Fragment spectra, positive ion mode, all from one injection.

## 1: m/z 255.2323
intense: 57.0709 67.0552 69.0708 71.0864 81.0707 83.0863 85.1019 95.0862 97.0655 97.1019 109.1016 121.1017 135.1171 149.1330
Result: Ion formula C16H31O2+; adduct and structure open. Likely class: Fatty Acyls. Observed at 17.3 min.
Annotated peaks: 57.0709 = C4H9+ (loss of C12H22O2) | 67.0552 = C5H7+ (loss of C11H24O2) | 69.0708 = C5H9+ (loss of C11H22O2) | 71.0864 = C5H11+ (loss of C11H20O2) | 81.0707 = C6H9+ (loss of C10H22O2) | 83.0863 = C6H11+ (loss of C10H20O2) | 85.1019 = C6H13+ (loss of C10H18O2) | 95.0862 = C7H11+ (loss of C9H20O2) | 97.0655 = C6H9O+ (loss of C10H22O) | 97.1019 = C7H13+ (loss of C9H18O2) | 109.1016 = C8H13+ (loss of C8H18O2) | 121.1017 = C9H13+ (loss of C7H18O2) | 135.1171 = C10H15+ (loss of C6H16O2)

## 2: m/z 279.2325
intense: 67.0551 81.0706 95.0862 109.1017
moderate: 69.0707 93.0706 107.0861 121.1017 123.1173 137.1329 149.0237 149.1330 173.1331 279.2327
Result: Ion formula C18H31O2+; adduct and structure open. Observed at 17.3 min.
Annotated peaks: 67.0551 = C5H7+ | 69.0707 = C5H9+ | 81.0706 = C6H9+ (loss of C12H22O2) | 93.0706 = C7H9+ (loss of C11H22O2) | 95.0862 = C7H11+ (loss of C11H20O2) | 107.0861 = C8H11+ (loss of C10H20O2) | 109.1017 = C8H13+ (loss of C10H18O2) | 121.1017 = C9H13+ (loss of C9H18O2) | 123.1173 = C9H15+ (loss of C9H16O2) | 137.1329 = C10H17+ (loss of C8H14O2) | 149.1330 = C11H17+ (loss of C7H14O2) | 279.2327 = precursor

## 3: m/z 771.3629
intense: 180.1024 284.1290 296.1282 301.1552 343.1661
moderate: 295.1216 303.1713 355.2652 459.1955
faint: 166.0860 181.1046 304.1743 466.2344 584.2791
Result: No annotation. Observed at 17.3 min.

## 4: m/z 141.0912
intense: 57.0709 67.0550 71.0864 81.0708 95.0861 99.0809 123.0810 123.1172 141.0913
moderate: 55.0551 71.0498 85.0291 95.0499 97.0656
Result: Ion C8H13O2+, likely [M+H]+ of C8H12O2; structure open. Observed at 17.3 min.
Annotated peaks: 55.0551 = C4H7+ (loss of C4H6O2) | 57.0709 = C4H9+ (loss of C4H4O2) | 67.0550 = C5H7+ (loss of C3H6O2) | 71.0498 = C4H7O+ (loss of C4H6O) | 71.0864 = C5H11+ (loss of C3H2O2) | 81.0708 = C6H9+ (loss of C2H4O2) | 85.0291 = C4H5O2+ (loss of C4H8) | 95.0499 = C6H7O+ (loss of C2H6O) | 95.0861 = C7H11+ (loss of CH2O2) | 97.0656 = C6H9O+ (loss of C2H4O) | 99.0809 = C6H11O+ (loss of C2H2O) | 123.0810 = C8H11O+ (loss of H2O) | 141.0913 = precursor

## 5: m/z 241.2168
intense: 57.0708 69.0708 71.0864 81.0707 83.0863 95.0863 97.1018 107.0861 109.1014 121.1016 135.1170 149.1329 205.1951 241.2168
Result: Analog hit: 16-hydroxypalmitic acid | O=C(O)CCCCCCCCCCCCCCCO | [M+H-H2O]+ | delta -14.0157 | -CH2. Ion formula C15H29O2+. The link is tentative. Observed at 17.3 min.
Annotated peaks: 57.0708 = C4H9+ (loss of C11H20O2) | 69.0708 = C5H9+ (loss of C10H20O2) | 71.0864 = C5H11+ (loss of C10H18O2) | 81.0707 = C6H9+ (loss of C9H20O2) | 83.0863 = C6H11+ (loss of C9H18O2) | 95.0863 = C7H11+ (loss of C8H18O2) | 97.1018 = C7H13+ (loss of C8H16O2) | 107.0861 = C8H11+ (loss of C7H18O2) | 109.1014 = C8H13+ (loss of C7H16O2) | 121.1016 = C9H13+ (loss of C6H16O2) | 205.1951 = C15H25+ (loss of 2 H2O) | 241.2168 = precursor

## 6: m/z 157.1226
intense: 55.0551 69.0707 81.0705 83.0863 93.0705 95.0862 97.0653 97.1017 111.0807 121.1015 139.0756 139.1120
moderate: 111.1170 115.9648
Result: Ion C9H17O2+, likely [M+H]+ of C9H16O2; structure open. Observed at 17.3 min.
Possible structures for C9H16O2 [M+H]+ (probability): Hept-trans-2-en-1-yl acetate, CCCCC=CCOC(C)=O, p=0.03 | hex-2-en-1-yl propanoate, CCCC=CCOC(=O)CC, p=0.03 | Delta-nonalactone, CCCCC1CCCC(=O)O1, p=0.03 | Allyl hexanoate, C=CCOC(=O)CCCCC, p=0.03 | none of these, p=0.88
Annotated peaks: 55.0551 = C4H7+ (loss of C5H10O2) | 69.0707 = C5H9+ (loss of C4H8O2) | 81.0705 = C6H9+ (loss of C3H8O2) | 83.0863 = C6H11+ (loss of C3H6O2) | 93.0705 = C7H9+ (loss of C2H8O2) | 95.0862 = C7H11+ (loss of C2H6O2) | 97.0653 = C6H9O+ (loss of C3H8O) | 97.1017 = C7H13+ (loss of C2H4O2) | 111.0807 = C7H11O+ (loss of C2H6O) | 111.1170 = C8H15+ (loss of CH2O2) | 121.1015 = C9H13+ (loss of 2 H2O) | 139.1120 = C9H15O+ (loss of H2O)

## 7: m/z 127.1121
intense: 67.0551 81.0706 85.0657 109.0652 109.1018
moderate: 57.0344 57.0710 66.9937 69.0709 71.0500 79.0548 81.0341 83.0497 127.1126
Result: Ion C8H15O+, likely [M+H]+ of C8H14O; structure open. Observed at 17.3 min.
Annotated peaks: 57.0344 = C3H5O+ (loss of C5H10) | 57.0710 = C4H9+ (loss of C4H6O) | 67.0551 = C5H7+ (loss of C3H8O) | 69.0709 = C5H9+ (loss of C3H6O) | 71.0500 = C4H7O+ (loss of C4H8) | 79.0548 = C6H7+ (loss of C2H8O) | 81.0706 = C6H9+ (loss of C2H6O) | 83.0497 = C5H7O+ (loss of C3H8) | 85.0657 = C5H9O+ (loss of C3H6) | 109.1018 = C8H13+ (loss of H2O) | 127.1126 = precursor

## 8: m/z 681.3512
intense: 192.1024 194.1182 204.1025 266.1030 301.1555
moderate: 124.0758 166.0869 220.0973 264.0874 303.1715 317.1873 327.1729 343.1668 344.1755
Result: No annotation. Observed at 17.4 min.

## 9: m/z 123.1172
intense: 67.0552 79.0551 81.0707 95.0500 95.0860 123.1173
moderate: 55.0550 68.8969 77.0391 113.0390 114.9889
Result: Ion formula C9H15+; adduct and structure open. Observed at 17.4 min.
Annotated peaks: 55.0550 = C4H7+ (loss of C5H8) | 67.0552 = C5H7+ (loss of C4H8) | 79.0551 = C6H7+ (loss of C3H8) | 81.0707 = C6H9+ (loss of C3H6) | 95.0860 = C7H11+ (loss of C2H4) | 123.1173 = precursor

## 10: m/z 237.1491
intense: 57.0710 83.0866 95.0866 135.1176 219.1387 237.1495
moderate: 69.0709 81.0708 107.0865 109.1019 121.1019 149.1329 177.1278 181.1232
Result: Ion formula C14H21O3+; adduct and structure open. Observed at 17.4 min.
Annotated peaks: 57.0710 = C4H9+ (loss of C10H12O3) | 69.0709 = C5H9+ (loss of C9H12O3) | 81.0708 = C6H9+ (loss of C8H12O3) | 83.0866 = C6H11+ (loss of C8H10O3) | 95.0866 = C7H11+ (loss of C7H10O3) | 107.0865 = C8H11+ (loss of C6H10O3) | 109.1019 = C8H13+ (loss of C6H8O3) | 121.1019 = C9H13+ (loss of C5H8O3) | 135.1176 = C10H15+ (loss of C4H6O3) | 149.1329 = C11H17+ (loss of C3H4O3) | 177.1278 = C12H17O+ (loss of C2H4O2) | 181.1232 = C11H17O2+ (loss of C3H4O) | 219.1387 = C14H19O2+ (loss of H2O) | 237.1495 = precursor

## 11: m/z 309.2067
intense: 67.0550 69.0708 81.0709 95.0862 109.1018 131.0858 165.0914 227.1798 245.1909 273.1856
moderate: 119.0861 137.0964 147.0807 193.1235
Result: Ion formula C18H29O4+; adduct and structure open. Observed at 17.4 min.
Annotated peaks: 67.0550 = C5H7+ | 69.0708 = C5H9+ | 81.0709 = C6H9+ | 95.0862 = C7H11+ | 109.1018 = C8H13+ | 119.0861 = C9H11+ (loss of C9H18O4) | 131.0858 = C10H11+ (loss of C8H18O4) | 137.0964 = C9H13O+ (loss of C9H16O3) | 147.0807 = C10H11O+ (loss of C8H18O3) | 165.0914 = C10H13O2+ (loss of C8H16O2) | 193.1235 = C12H17O2+ (loss of C6H12O2) | 227.1798 = C17H23+ (loss of CH6O4) | 245.1909 = C17H25O+ (loss of CH2O2 + H2O) | 273.1856 = C18H25O2+ (loss of 2 H2O)

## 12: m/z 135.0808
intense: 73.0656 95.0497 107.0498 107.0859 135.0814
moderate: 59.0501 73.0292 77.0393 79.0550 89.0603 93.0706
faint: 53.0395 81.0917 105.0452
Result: Ion formula C9H11O+; adduct and structure open. Observed at 17.4 min.
Annotated peaks: 53.0395 = C4H5+ (loss of C5H6O) | 59.0501 = C3H7O+ (loss of C6H4) | 77.0393 = C6H5+ (loss of C3H6O) | 79.0550 = C6H7+ (loss of C3H4O) | 93.0706 = C7H9+ (loss of C2H2O) | 95.0497 = C6H7O+ (loss of C3H4) | 107.0498 = C7H7O+ (loss of C2H4) | 107.0859 = C8H11+ (loss of CO) | 135.0814 = precursor

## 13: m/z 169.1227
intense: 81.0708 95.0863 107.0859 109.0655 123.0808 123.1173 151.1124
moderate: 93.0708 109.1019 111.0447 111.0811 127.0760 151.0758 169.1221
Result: Ion C10H17O2+, likely [M+H]+ of C10H16O2; structure open. Observed at 17.4 min.
Possible structures for C10H16O2 [M+H]+ (probability): diosphenol, CC1=C(O)C(=O)C(C(C)C)CC1, p=0.11 | Geranic acid, CC(C)=CCCC(C)=CC(=O)O, p=0.05 | Massoia lactone, CCCCCC1CC=CC(=O)O1, p=0.04 | none of these, p=0.80
Annotated peaks: 81.0708 = C6H9+ (loss of C4H8O2) | 93.0708 = C7H9+ (loss of C3H8O2) | 95.0863 = C7H11+ (loss of C3H6O2) | 107.0859 = C8H11+ (loss of C2H6O2) | 109.0655 = C7H9O+ (loss of C3H8O) | 109.1019 = C8H13+ (loss of C2H4O2) | 111.0447 = C6H7O2+ (loss of C4H10) | 111.0811 = C7H11O+ (loss of C3H6O) | 123.0808 = C8H11O+ (loss of C2H6O) | 123.1173 = C9H15+ (loss of CH2O2) | 127.0760 = C7H11O2+ (loss of C3H6) | 151.1124 = C10H15O+ (loss of H2O) | 169.1221 = precursor

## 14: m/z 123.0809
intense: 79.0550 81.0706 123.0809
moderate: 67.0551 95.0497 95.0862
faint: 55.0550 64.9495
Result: Ion C8H11O+, likely [M+H]+ of C8H10O; structure open. Observed at 17.4 min.
Possible structures for C8H10O [M+H]+ (probability): 4-Ethylphenol, CCc1ccc(O)cc1, p=0.07 | 1-Phenylethanol, CC(O)c1ccccc1, p=0.07 | 2-Ethylphenol, CCc1ccccc1O, p=0.04 | 2-Methylbenzyl alcohol, Cc1ccccc1CO, p=0.03 | none of these, p=0.79
Annotated peaks: 55.0550 = C4H7+ (loss of C4H4O) | 67.0551 = C5H7+ (loss of C3H4O) | 79.0550 = C6H7+ (loss of C2H4O) | 81.0706 = C6H9+ (loss of C2H2O) | 95.0497 = C6H7O+ (loss of C2H4) | 95.0862 = C7H11+ (loss of CO) | 123.0809 = precursor

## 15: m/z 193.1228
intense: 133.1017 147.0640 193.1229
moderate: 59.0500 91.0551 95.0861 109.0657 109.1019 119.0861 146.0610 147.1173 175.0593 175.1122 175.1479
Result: Ion formula C12H17O2+; adduct and structure open. Co-elutes with scan 11, which gives this ion as a fragment: possibly formed in the source. Observed at 17.4 min.
Annotated peaks: 59.0500 = C3H7O+ (loss of C9H10O) | 91.0551 = C7H7+ (loss of C5H10O2) | 95.0861 = C7H11+ (loss of C5H6O2) | 109.0657 = C7H9O+ (loss of C5H8O) | 109.1019 = C8H13+ (loss of C4H4O2) | 119.0861 = C9H11+ (loss of C3H6O2) | 133.1017 = C10H13+ (loss of C2H4O2) | 147.1173 = C11H15+ (loss of CH2O2) | 175.1122 = C12H15O+ (loss of H2O) | 193.1229 = precursor

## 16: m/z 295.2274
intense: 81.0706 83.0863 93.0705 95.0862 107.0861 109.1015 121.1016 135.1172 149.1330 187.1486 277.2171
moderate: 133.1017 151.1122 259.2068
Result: Ion formula C18H31O3+; adduct and structure open. Observed at 17.4 min.
Annotated peaks: 81.0706 = C6H9+ | 83.0863 = C6H11+ | 93.0705 = C7H9+ | 95.0862 = C7H11+ | 107.0861 = C8H11+ (loss of C10H20O3) | 109.1015 = C8H13+ (loss of C10H18O3) | 121.1016 = C9H13+ (loss of C9H18O3) | 133.1017 = C10H13+ (loss of C8H18O3) | 135.1172 = C10H15+ (loss of C8H16O3) | 149.1330 = C11H17+ (loss of C7H14O3) | 151.1122 = C10H15O+ (loss of C8H16O2) | 259.2068 = C18H27O+ (loss of 2 H2O) | 277.2171 = C18H29O2+ (loss of H2O)

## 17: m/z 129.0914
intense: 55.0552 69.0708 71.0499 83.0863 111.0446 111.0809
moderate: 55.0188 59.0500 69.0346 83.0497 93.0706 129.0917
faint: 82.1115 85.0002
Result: Ion C7H13O2+, likely [M+H]+ of C7H12O2; structure open. Observed at 17.4 min.
Annotated peaks: 55.0188 = C3H3O+ (loss of C4H10O) | 55.0552 = C4H7+ (loss of C3H6O2) | 59.0500 = C3H7O+ (loss of C4H6O) | 69.0346 = C4H5O+ (loss of C3H8O) | 69.0708 = C5H9+ (loss of C2H4O2) | 71.0499 = C4H7O+ (loss of C3H6O) | 83.0497 = C5H7O+ (loss of C2H6O) | 83.0863 = C6H11+ (loss of CH2O2) | 93.0706 = C7H9+ (loss of 2 H2O) | 111.0809 = C7H11O+ (loss of H2O) | 129.0917 = precursor

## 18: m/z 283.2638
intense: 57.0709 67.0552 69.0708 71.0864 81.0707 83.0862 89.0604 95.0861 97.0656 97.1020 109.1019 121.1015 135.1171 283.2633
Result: Ion C18H35O2+, likely [M+H]+ of C18H34O2; structure open. Observed at 17.5 min.
Annotated peaks: 57.0709 = C4H9+ | 67.0552 = C5H7+ | 69.0708 = C5H9+ | 71.0864 = C5H11+ | 81.0707 = C6H9+ | 83.0862 = C6H11+ | 95.0861 = C7H11+ (loss of C11H24O2) | 97.0656 = C6H9O+ (loss of C12H26O) | 97.1020 = C7H13+ (loss of C11H22O2) | 109.1019 = C8H13+ (loss of C10H22O2) | 121.1015 = C9H13+ (loss of C9H22O2) | 135.1171 = C10H15+ (loss of C8H20O2) | 283.2633 = precursor

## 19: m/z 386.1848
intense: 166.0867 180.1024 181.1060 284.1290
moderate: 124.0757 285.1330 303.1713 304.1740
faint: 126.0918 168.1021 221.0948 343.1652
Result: Unassigned. Observed at 17.5 min.

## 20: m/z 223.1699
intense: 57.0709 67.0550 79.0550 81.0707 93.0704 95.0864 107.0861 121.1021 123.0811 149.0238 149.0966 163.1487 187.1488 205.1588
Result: Ion formula C14H23O2+; adduct and structure open. Observed at 17.5 min.
Annotated peaks: 57.0709 = C4H9+ (loss of C10H14O2) | 67.0550 = C5H7+ (loss of C9H16O2) | 79.0550 = C6H7+ (loss of C8H16O2) | 81.0707 = C6H9+ (loss of C8H14O2) | 93.0704 = C7H9+ (loss of C7H14O2) | 95.0864 = C7H11+ (loss of C7H12O2) | 107.0861 = C8H11+ (loss of C6H12O2) | 121.1021 = C9H13+ (loss of C5H10O2) | 123.0811 = C8H11O+ (loss of C6H12O) | 149.0966 = C10H13O+ (loss of C4H10O) | 163.1487 = C12H19+ (loss of C2H4O2) | 187.1488 = C14H19+ (loss of 2 H2O) | 205.1588 = C14H21O+ (loss of H2O)

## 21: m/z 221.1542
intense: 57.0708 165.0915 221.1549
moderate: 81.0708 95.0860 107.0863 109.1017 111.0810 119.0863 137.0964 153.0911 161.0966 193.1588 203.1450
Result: Ion formula C14H21O2+; adduct and structure open. Observed at 17.5 min.
Annotated peaks: 57.0708 = C4H9+ (loss of C10H12O2) | 81.0708 = C6H9+ (loss of C8H12O2) | 95.0860 = C7H11+ (loss of C7H10O2) | 107.0863 = C8H11+ (loss of C6H10O2) | 109.1017 = C8H13+ (loss of C6H8O2) | 111.0810 = C7H11O+ (loss of C7H10O) | 119.0863 = C9H11+ (loss of C5H10O2) | 137.0964 = C9H13O+ (loss of C5H8O) | 153.0911 = C9H13O2+ (loss of C5H8) | 161.0966 = C11H13O+ (loss of C3H8O) | 165.0915 = C10H13O2+ (loss of C4H8) | 193.1588 = C13H21O+ (loss of CO) | 203.1450 = C14H19O+ (loss of H2O) | 221.1549 = precursor

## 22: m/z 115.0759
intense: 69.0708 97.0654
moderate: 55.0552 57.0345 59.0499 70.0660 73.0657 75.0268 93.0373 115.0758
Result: Ion C6H11O2+, likely [M+H]+ of C6H10O2; structure open. Observed at 17.5 min.
Possible structures for C6H10O2 [M+H]+ (probability): hex-4-enoic acid, CC=CCCC(=O)O, p=0.07 | 4-methyl-4-pentenoic acid, C=C(C)CCC(=O)O, p=0.05 | Hexane-2,5-dione, CC(=O)CCC(C)=O, p=0.05 | none of these, p=0.83
Annotated peaks: 55.0552 = C4H7+ (loss of C2H4O2) | 57.0345 = C3H5O+ (loss of C3H6O) | 59.0499 = C3H7O+ (loss of C3H4O) | 69.0708 = C5H9+ (loss of CH2O2) | 73.0657 = C4H9O+ (loss of C2H2O) | 97.0654 = C6H9O+ (loss of H2O) | 115.0758 = precursor

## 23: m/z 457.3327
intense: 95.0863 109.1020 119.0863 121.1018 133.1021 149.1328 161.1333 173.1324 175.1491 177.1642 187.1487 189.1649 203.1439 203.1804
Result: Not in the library, but it fragments like Betulonic acid (C=C(C)C1CCC2(C(=O)O)CCC3(C)C(CCC4C5(C)CCC(=O)C(C)(C)C5CCC43C)C12) offset by +1.9793 = +O -CH2. That gives C29H44O4 ([M+H]+). The scaffold is a hypothesis. Observed at 17.5 min.
Annotated peaks: 95.0863 = C7H11+ | 109.1020 = C8H13+ | 119.0863 = C9H11+ | 121.1018 = C9H13+ | 133.1021 = C10H13+ | 149.1328 = C11H17+ | 161.1333 = C12H17+ | 173.1324 = C13H17+ | 175.1491 = C13H19+ | 177.1642 = C13H21+ | 187.1487 = C14H19+ | 189.1649 = C14H21+ | 203.1439 = C14H19O+ | 203.1804 = C15H23+

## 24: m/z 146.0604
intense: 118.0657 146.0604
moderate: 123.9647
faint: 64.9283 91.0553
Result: Ion formula C9H8NO+; adduct and structure open. Observed at 17.5 min.
Annotated peaks: 118.0657 = C8H8N+ (loss of CO) | 146.0604 = precursor

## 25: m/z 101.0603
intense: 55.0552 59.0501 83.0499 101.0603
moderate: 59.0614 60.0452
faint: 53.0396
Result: Ion formula C5H9O2+; adduct and structure open. Likely class: Lactones. May be an in-source fragment. Observed at 17.5 min.
Annotated peaks: 55.0552 = C4H7+ (loss of CH2O2) | 59.0501 = C3H7O+ (loss of C2H2O) | 83.0499 = C5H7O+ (loss of H2O) | 101.0603 = precursor

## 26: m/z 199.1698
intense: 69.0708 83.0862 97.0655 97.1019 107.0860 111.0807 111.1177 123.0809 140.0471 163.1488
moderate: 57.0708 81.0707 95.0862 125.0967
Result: Ion C12H23O2+, likely [M+H]+ of C12H22O2; structure open. Observed at 17.5 min.
Possible structures for C12H22O2 [M+H]+ (probability): 5-Dodecanolide, CCCCCCCC1CCCC(=O)O1, p=0.06 | oct-7-enyl 2-methylpropanoate, C=CCCCCCCOC(=O)C(C)C, p=0.04 | none of these, p=0.90
Annotated peaks: 57.0708 = C4H9+ (loss of C8H14O2) | 69.0708 = C5H9+ (loss of C7H14O2) | 81.0707 = C6H9+ (loss of C6H14O2) | 83.0862 = C6H11+ (loss of C6H12O2) | 95.0862 = C7H11+ (loss of C5H12O2) | 97.0655 = C6H9O+ (loss of C6H14O) | 97.1019 = C7H13+ (loss of C5H10O2) | 107.0860 = C8H11+ (loss of C4H12O2) | 111.0807 = C7H11O+ (loss of C5H12O) | 111.1177 = C8H15+ (loss of C4H8O2) | 125.0967 = C8H13O+ (loss of C4H10O) | 163.1488 = C12H19+ (loss of 2 H2O)

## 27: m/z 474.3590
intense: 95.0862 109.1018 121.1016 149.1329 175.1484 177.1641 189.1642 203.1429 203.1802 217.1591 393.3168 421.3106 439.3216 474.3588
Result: Ion formula C29H48NO4+; adduct and structure open. Observed at 17.5 min.
Annotated peaks: 95.0862 = C7H11+ | 109.1018 = C8H13+ | 121.1016 = C9H13+ | 149.1329 = C11H17+ | 175.1484 = C13H19+ | 177.1641 = C13H21+ | 189.1642 = C14H21+ | 203.1802 = C15H23+ | 217.1591 = C15H21O+ | 393.3168 = C28H41O+ (loss of CH7NO3) | 421.3106 = C29H41O2+ (loss of 2 H2O + NH3) | 439.3216 = C29H43O3+ (loss of H2O + NH3) | 474.3588 = precursor

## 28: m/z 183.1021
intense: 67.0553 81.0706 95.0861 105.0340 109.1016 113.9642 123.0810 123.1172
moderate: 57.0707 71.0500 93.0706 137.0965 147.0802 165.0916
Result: Ion C10H15O3+, likely [M+H]+ of C10H14O3; structure open. Observed at 17.5 min.
Annotated peaks: 57.0707 = C4H9+ (loss of C6H6O3) | 67.0553 = C5H7+ (loss of C5H8O3) | 71.0500 = C4H7O+ (loss of C6H8O2) | 81.0706 = C6H9+ (loss of C4H6O3) | 93.0706 = C7H9+ (loss of C3H6O3) | 95.0861 = C7H11+ (loss of C3H4O3) | 105.0340 = C7H5O+ (loss of C3H10O2) | 109.1016 = C8H13+ (loss of C2H2O3) | 123.0810 = C8H11O+ (loss of C2H4O2) | 137.0965 = C9H13O+ (loss of CH2O2) | 147.0802 = C10H11O+ (loss of 2 H2O) | 165.0916 = C10H13O2+ (loss of H2O)

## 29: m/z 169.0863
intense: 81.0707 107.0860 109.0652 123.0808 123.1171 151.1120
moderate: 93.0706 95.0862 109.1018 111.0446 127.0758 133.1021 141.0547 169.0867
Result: Ion C9H13O3+, likely [M+H]+ of C9H12O3; structure open. Observed at 17.5 min.
Annotated peaks: 81.0707 = C6H9+ (loss of C3H4O3) | 93.0706 = C7H9+ (loss of C2H4O3) | 95.0862 = C7H11+ (loss of C2H2O3) | 107.0860 = C8H11+ (loss of CH2O3) | 109.0652 = C7H9O+ (loss of C2H4O2) | 111.0446 = C6H7O2+ (loss of C3H6O) | 123.0808 = C8H11O+ (loss of CH2O2) | 127.0758 = C7H11O2+ (loss of C2H2O) | 141.0547 = C7H9O3+ (loss of C2H4) | 169.0867 = precursor

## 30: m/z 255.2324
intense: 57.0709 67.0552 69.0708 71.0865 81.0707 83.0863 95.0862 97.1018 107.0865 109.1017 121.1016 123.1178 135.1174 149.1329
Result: Ion formula C16H31O2+; adduct and structure open. Observed at 17.6 min.
Annotated peaks: 57.0709 = C4H9+ (loss of C12H22O2) | 67.0552 = C5H7+ (loss of C11H24O2) | 69.0708 = C5H9+ (loss of C11H22O2) | 71.0865 = C5H11+ (loss of C11H20O2) | 81.0707 = C6H9+ (loss of C10H22O2) | 83.0863 = C6H11+ (loss of C10H20O2) | 95.0862 = C7H11+ (loss of C9H20O2) | 97.1018 = C7H13+ (loss of C9H18O2) | 107.0865 = C8H11+ (loss of C8H20O2) | 109.1017 = C8H13+ (loss of C8H18O2) | 121.1016 = C9H13+ (loss of C7H18O2) | 123.1178 = C9H15+ (loss of C7H16O2) | 135.1174 = C10H15+ (loss of C6H16O2)

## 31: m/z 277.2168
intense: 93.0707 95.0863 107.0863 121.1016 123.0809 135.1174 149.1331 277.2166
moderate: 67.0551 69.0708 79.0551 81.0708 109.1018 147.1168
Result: Ion formula C18H29O2+; adduct and structure open. Likely class: Fatty Acyls. Observed at 17.6 min.
Annotated peaks: 67.0551 = C5H7+ | 69.0708 = C5H9+ | 79.0551 = C6H7+ (loss of C12H22O2) | 81.0708 = C6H9+ (loss of C12H20O2) | 93.0707 = C7H9+ (loss of C11H20O2) | 95.0863 = C7H11+ (loss of C11H18O2) | 107.0863 = C8H11+ (loss of C10H18O2) | 109.1018 = C8H13+ (loss of C10H16O2) | 121.1016 = C9H13+ (loss of C9H16O2) | 123.0809 = C8H11O+ (loss of C10H18O) | 135.1174 = C10H15+ (loss of C8H14O2) | 147.1168 = C11H15+ (loss of C7H14O2) | 149.1331 = C11H17+ (loss of C7H12O2) | 277.2166 = precursor

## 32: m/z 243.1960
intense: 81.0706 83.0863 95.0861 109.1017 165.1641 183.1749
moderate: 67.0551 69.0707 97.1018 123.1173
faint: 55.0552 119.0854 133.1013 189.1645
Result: Ion formula C14H27O3+; adduct and structure open. Observed at 17.6 min.
Possible structures for C14H26O3 [M+H]+ (probability): [(Z)-12-hydroxydodec-9-enyl] acetate, CC(=O)OCCCCCCCCC=CCCO, p=0.15 | none of these, p=0.85
Annotated peaks: 55.0552 = C4H7+ (loss of C10H20O3) | 67.0551 = C5H7+ (loss of C9H20O3) | 69.0707 = C5H9+ (loss of C9H18O3) | 81.0706 = C6H9+ (loss of C8H18O3) | 83.0863 = C6H11+ (loss of C8H16O3) | 95.0861 = C7H11+ (loss of C7H16O3) | 97.1018 = C7H13+ (loss of C7H14O3) | 109.1017 = C8H13+ (loss of C6H14O3) | 123.1173 = C9H15+ (loss of C5H12O3) | 165.1641 = C12H21+ (loss of C2H6O3) | 183.1749 = C12H23O+ (loss of C2H4O2) | 189.1645 = C14H21+ (loss of 3 H2O)

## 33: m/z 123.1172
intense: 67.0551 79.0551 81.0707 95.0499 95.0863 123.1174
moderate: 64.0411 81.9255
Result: Ion formula C9H15+; adduct and structure open. Observed at 17.6 min.
Annotated peaks: 67.0551 = C5H7+ (loss of C4H8) | 79.0551 = C6H7+ (loss of C3H8) | 81.0707 = C6H9+ (loss of C3H6) | 95.0863 = C7H11+ (loss of C2H4) | 123.1174 = precursor

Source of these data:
Species: Mus musculus
Instrument: Q-Exactive
Preparation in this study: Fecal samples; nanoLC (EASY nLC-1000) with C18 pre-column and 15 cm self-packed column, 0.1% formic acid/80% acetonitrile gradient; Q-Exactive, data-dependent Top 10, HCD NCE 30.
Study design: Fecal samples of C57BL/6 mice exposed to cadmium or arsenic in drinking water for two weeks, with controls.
Medium: drinking water
Material: feces
Method: nanoLC Q-Exactive positive DDA
Time: 2 weeks exposure
Strain: C57BL/6
Data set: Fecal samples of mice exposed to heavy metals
